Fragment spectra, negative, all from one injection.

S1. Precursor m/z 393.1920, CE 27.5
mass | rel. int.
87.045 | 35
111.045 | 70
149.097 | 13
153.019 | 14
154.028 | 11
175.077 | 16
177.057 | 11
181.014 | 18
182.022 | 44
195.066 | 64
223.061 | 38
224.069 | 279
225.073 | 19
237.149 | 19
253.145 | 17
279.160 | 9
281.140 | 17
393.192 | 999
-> Ion formula C21H29O7-; adduct and structure open. (p = 1.00).
Peaks:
87.045 C4H7O2-
111.045 C6H7O2-
149.097 C10H13O-
153.019 C7H5O4-
175.077 C11H11O2-
181.014 C8H5O5-
182.022 C8H6O5-•
195.066 C10H11O4-
223.061 C11H11O5-
224.069 C11H12O5-•
237.149 C14H21O3-
253.145 C14H21O4-
281.140 C15H21O5-
393.192 C21H29O7- precursor

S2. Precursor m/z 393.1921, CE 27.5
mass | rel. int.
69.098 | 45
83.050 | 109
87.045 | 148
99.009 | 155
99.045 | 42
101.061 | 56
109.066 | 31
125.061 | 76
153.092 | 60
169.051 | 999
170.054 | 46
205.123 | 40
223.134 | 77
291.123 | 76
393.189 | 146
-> Ion formula C21H29O7-; adduct and structure open. (p = 0.99).
Peaks:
83.050 C5H7O-
87.045 C4H7O2-
99.009 C4H3O3-
99.045 C5H7O2-
101.061 C5H9O2-
125.061 C7H9O2-
153.092 C9H13O2-
169.051 C8H9O4-
205.123 C13H17O2-
223.134 C13H19O3-
291.123 C16H19O5-
393.189 C21H29O7- precursor

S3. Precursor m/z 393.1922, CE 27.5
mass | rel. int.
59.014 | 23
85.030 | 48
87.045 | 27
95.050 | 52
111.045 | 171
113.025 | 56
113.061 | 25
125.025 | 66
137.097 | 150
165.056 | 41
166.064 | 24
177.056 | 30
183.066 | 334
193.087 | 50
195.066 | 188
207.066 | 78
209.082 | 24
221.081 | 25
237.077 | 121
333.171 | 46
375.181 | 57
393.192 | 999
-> Ion formula C21H29O7-; adduct and structure open. (p = 1.00).
Peaks:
59.014 C2H3O2-
85.030 C4H5O2-
87.045 C4H7O2-
95.050 C6H7O-
111.045 C6H7O2-
113.025 C5H5O3-
113.061 C6H9O2-
125.025 C6H5O3-
137.097 C9H13O-
165.056 C9H9O3-
177.056 C10H9O3-
183.066 C9H11O4-
193.087 C11H13O3-
195.066 C10H11O4-
207.066 C11H11O4-
209.082 C11H13O4-
237.077 C12H13O5-
333.171 C19H25O5- loss of C2H4O2
375.181 C21H27O6- loss of H2O
393.192 C21H29O7- precursor

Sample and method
Study organism: Callistemon rigidus
Mass spectrometer: Q Exactive
Study: Reference metabolome of Callistemon rigidus, several tissues, redundant spectra removed
